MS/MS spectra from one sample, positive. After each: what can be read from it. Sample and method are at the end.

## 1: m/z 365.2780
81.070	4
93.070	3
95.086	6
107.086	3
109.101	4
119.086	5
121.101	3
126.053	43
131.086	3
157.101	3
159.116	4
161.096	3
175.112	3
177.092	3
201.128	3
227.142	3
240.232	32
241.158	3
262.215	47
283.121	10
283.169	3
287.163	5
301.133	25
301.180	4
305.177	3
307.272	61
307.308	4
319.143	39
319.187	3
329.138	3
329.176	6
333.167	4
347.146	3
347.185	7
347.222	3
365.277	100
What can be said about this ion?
Fragments: 307.272 C17H36N2NaO+, 262.215 C15H29NNaO+. Lauramidopropyl betaine, CCCCCCCCCCCC(=O)NCCC[N+](C)(C)CC(=O)[O-] or a close isomer (C19H38N2O3, [M+Na]+). It comes off at 8.7 min.
Possible structures for C19H38N2O3 [M+Na]+ (probability): Lauramidopropyl betaine, CCCCCCCCCCCC(=O)NCCC[N+](C)(C)CC(=O)[O-], p=93% | something else, p=7%

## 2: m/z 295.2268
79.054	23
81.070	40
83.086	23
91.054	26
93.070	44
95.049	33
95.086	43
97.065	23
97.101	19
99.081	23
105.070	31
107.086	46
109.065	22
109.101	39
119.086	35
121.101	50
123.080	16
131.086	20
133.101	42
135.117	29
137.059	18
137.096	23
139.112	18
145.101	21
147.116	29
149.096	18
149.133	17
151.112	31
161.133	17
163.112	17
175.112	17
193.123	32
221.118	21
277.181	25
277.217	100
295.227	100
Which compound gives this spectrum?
Fragments: 277.217 C18H29O2+, 121.101 C9H13+, 107.086 C8H11+. Composition C18H31O3+; not identified further. It comes off at 8.8 min.

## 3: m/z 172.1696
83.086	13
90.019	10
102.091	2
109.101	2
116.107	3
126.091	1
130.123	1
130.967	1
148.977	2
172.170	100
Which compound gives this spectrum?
Fragments: 130.123 C7H16NO+, 116.107 C6H14NO+, 109.101 C8H13+, 102.091 C5H12NO+, 83.086 C6H11+. Ion C10H22NO+, likely [M+H]+ of C10H21NO; structure open. It comes off at 8.8 min.

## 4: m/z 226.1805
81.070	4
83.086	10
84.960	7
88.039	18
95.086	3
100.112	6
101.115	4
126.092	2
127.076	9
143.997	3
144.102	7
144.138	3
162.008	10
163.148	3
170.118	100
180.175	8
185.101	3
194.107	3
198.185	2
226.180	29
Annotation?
Assigned ions: 170.118 C9H16NO2+, 88.039 C3H6NO2+. Composition C13H24NO2+; not identified further. It comes off at 8.7 min.

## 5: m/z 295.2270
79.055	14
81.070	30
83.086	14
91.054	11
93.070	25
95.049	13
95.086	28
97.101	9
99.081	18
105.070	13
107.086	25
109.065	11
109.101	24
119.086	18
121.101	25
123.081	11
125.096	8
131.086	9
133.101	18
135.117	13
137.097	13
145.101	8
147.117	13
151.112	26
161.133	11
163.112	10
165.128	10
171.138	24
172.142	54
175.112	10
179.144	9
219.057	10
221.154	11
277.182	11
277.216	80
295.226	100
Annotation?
Fragment formulas: 277.216 C18H29O2+, 81.070 C6H9+. Composition C18H31O3+; not identified further. It comes off at 8.7 min.

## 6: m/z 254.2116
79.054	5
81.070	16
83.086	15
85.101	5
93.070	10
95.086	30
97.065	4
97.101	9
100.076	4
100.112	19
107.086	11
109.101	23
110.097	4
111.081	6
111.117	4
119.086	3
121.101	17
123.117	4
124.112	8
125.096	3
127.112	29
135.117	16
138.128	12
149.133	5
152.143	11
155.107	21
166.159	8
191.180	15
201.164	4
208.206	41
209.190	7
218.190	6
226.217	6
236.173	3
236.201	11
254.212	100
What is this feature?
Fragment formulas: 208.206 C14H26N+, 127.112 C8H15O+, 109.101 C8H13+, 95.086 C7H11+. Composition C15H28NO2+; not identified further. It comes off at 8.9 min.

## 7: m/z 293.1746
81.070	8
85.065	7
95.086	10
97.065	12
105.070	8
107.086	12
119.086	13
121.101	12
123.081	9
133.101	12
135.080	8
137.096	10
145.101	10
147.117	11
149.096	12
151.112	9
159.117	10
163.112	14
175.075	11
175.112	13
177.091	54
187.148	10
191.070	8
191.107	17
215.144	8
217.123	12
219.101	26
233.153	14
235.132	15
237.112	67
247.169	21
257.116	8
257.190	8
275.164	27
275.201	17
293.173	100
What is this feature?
Peaks explained: 275.164 C17H23O3+, 237.112 C13H17O4+, 219.101 C13H15O3+, 177.091 C11H13O2+. Composition C17H25O4+; not identified further. It comes off at 8.8 min.

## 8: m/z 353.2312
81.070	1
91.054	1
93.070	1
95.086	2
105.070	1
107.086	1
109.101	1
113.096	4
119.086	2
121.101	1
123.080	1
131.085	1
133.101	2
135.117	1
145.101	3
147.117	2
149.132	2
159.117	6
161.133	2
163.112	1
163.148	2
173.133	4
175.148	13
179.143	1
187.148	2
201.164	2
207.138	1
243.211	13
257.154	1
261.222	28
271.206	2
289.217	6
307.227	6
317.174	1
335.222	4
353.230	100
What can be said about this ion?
Composition C20H33O5+; not identified further. Another ion of the same compound would help confirm this. It comes off at 8.7 min.

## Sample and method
Source given for the study: environmental samples
Mass spectrometer: Q Exactive
Material: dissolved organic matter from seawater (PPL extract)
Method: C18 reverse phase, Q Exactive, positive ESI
Extract: solid phase extraction (PPL), methanol
Data set: Lab ETNP 2017 and 2018
Keywords: DOM, marine metabolomes
